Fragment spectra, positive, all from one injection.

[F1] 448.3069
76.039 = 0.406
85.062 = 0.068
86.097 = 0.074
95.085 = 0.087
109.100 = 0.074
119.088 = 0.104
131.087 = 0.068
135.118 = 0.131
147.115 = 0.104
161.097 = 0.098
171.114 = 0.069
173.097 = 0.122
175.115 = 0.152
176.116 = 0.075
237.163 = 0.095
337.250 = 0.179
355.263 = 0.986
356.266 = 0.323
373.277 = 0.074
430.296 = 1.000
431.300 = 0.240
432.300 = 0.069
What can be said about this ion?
Ion C26H42NO5+, likely [M+H]+ of C26H41NO5; structure open. RT = 3.3 min.
Candidates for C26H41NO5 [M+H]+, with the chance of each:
  13% 7-oxo-glycolithocholate, CC(CCC(=O)NCC(=O)O)C1CCC2C3C(=O)CC4CC(O)CCC4(C)C3CCC12C
  4% CC(CCC(=O)NCC(=O)O)C1CCC2C3CC(=O)C4CC(O)CCC4(C)C3CCC12C (in silico)
  83% other

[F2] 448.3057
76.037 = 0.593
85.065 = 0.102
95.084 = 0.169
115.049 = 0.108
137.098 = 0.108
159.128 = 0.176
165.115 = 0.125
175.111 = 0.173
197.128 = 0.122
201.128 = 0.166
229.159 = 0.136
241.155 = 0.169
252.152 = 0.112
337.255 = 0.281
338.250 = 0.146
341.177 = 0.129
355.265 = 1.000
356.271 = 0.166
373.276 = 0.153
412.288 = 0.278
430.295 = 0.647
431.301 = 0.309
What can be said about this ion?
The ion is C26H42NO5+. Class: Steroids and steroid derivatives. RT = 3.4 min

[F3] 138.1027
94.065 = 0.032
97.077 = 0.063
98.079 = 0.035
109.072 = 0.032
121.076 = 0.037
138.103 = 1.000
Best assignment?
The ion is C7H12N3+. RT = 10.0 min

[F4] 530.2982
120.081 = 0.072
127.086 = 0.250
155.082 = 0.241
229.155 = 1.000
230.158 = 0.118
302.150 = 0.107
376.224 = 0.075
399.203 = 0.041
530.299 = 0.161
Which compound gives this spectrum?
Ion C27H40N5O6+, likely [M+H]+ of C27H39N5O6; structure open. RT = 2.6 min.
Candidates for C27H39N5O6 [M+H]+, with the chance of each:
  49% CCC(C)C(NC(=O)C1CCCN1C(=O)C(Cc1ccccc1)NC(=O)C1CCCN1C(=O)CN)C(=O)O
  21% CC(C)CC(NC(=O)C1CCCN1C(=O)C(Cc1ccccc1)NC(=O)C1CCCN1C(=O)CN)C(=O)O
  30% other

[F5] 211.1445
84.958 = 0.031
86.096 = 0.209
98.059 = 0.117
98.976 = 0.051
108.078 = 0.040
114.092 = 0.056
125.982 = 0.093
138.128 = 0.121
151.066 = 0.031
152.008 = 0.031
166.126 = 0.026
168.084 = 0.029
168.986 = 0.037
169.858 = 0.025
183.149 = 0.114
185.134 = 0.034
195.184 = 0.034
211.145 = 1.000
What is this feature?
The ion is C11H19N2O2+. RT = 4.4 min.
Candidates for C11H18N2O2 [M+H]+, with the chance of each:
  14% Cyclo(proline-leucine), CC(C)CC1NC(=O)C2CCCN2C1=O
  6% CCCCC1NC(=O)C2CCCN2C1=O
  80% other

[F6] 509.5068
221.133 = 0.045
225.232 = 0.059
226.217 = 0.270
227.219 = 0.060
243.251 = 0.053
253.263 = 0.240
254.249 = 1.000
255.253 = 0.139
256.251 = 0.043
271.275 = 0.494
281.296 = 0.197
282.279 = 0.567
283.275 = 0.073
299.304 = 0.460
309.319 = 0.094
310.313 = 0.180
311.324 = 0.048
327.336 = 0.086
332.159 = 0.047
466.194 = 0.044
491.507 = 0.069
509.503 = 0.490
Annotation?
Ion C32H65N2O2+, likely [M+H]+ of C32H64N2O2; structure open. RT = 9.3 min.
Candidates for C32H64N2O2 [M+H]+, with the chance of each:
  50% N-[2-(tetradecanoylamino)ethyl]hexadecanamide, CCCCCCCCCCCCCCCC(=O)NCCNC(=O)CCCCCCCCCCCCC
  50% other

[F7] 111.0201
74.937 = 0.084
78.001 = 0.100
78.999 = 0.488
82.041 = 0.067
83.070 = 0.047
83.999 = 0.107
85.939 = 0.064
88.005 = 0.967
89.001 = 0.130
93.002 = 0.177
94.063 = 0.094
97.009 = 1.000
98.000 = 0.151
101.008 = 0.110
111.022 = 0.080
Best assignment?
Not annotated. RT = 8.2 min

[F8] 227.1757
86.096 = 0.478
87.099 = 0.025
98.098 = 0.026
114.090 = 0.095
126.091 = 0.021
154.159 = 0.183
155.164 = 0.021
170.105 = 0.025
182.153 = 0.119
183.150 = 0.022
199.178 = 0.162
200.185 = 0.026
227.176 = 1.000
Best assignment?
Ion C12H23N2O2+, likely [M+H]+ of C12H22N2O2; structure open. RT = 2.8 min.
Candidates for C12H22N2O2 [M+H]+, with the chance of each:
  51% Cyclo(L-leucyl-leucyl), CC(C)CC1NC(=O)C(CC(C)C)NC1=O
  4% Cyclo-(Leu-Ile), CCC(C)C1N=C(O)C(CC(C)C)N=C1O
  45% other

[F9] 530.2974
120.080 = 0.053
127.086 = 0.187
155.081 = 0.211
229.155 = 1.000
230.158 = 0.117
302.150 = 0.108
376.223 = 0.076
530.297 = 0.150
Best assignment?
Ion C27H40N5O6+, likely [M+H]+ of C27H39N5O6; structure open. Class: Polypeptides. RT = 2.7 min.
Candidates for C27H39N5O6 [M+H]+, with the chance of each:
  49% CCC(C)C(NC(=O)C1CCCN1C(=O)C(Cc1ccccc1)NC(=O)C1CCCN1C(=O)CN)C(=O)O
  21% CC(C)CC(NC(=O)C1CCCN1C(=O)C(Cc1ccccc1)NC(=O)C1CCCN1C(=O)CN)C(=O)O
  30% other

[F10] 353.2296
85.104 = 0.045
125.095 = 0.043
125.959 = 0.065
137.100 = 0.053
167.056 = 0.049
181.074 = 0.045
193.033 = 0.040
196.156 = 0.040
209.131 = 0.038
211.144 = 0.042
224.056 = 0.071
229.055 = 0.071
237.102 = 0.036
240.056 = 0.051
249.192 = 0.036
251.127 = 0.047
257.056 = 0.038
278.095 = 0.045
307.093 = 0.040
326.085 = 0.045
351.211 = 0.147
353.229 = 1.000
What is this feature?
No confident match or formula. RT = 3.2 min

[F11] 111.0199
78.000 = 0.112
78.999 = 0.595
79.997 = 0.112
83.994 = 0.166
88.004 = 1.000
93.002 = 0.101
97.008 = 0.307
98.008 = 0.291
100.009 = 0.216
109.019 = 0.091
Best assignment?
Unassigned. RT = 6.5 min

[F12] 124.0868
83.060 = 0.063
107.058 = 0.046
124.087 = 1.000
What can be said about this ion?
The ion is C6H10N3+. RT = 7.9 min

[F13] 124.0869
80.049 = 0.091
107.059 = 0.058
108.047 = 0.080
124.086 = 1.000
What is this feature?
Ion C6H10N3+, likely [M+H]+ of C6H9N3; structure open. RT = 5.5 min.
Candidates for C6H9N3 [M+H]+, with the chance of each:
  10% 2-amino-4,6-dimethylpyrimidine, Cc1cc(C)nc(N)n1
  8% benzene-1,3,5-triamine, Nc1cc(N)cc(N)c1
  3% 2,5-dimethylpyrimidin-4-amine, Cc1ncc(C)c(N)n1
  79% other

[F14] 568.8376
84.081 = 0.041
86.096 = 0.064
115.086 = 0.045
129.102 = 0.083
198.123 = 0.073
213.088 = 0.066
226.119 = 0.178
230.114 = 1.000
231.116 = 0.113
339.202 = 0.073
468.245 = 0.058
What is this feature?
Unknown. RT = 2.5 min

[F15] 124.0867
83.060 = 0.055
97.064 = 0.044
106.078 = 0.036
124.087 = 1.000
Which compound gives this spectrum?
The ion is C6H10N3+. RT = 8.0 min

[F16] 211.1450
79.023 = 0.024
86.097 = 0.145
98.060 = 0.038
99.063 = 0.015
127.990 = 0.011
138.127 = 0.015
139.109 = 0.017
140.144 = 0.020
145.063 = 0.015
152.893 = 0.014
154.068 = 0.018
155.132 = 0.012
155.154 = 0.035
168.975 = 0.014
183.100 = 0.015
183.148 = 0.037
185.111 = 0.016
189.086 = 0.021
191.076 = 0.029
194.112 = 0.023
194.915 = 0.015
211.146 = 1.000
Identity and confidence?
The ion is C11H19N2O2+. RT = 5.0 min.
Candidates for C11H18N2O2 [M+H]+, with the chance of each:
  17% CCCCC1NC(=O)C2CCCN2C1=O
  9% Cyclo(proline-leucine), CC(C)CC1NC(=O)C2CCCN2C1=O
  74% other

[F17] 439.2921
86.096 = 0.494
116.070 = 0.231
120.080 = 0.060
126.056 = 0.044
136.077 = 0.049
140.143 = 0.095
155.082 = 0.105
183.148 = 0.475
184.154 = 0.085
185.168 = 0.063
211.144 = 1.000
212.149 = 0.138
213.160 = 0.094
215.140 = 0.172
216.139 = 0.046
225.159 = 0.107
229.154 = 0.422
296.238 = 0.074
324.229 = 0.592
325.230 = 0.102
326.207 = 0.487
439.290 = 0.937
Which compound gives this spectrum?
Ion C22H39N4O5+, likely [M+H]+ of C22H38N4O5; structure open. RT = 2.6 min

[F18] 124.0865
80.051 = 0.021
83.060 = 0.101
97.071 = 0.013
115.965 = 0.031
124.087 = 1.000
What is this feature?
The ion is C6H10N3+. RT = 8.3 min

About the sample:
Study organism: Homo sapiens
Instrument: maXis
Sample metadata: material: culture supernatant; extract: SPE, 100% methanol elution; medium: reinforced clostridial medium; strain: Cardiobacterium valvarum F0432; method: C18 reverse phase, positive ESI, maXis Impact HD; setting: aerobic
Study: HMP cultures full set
Accession: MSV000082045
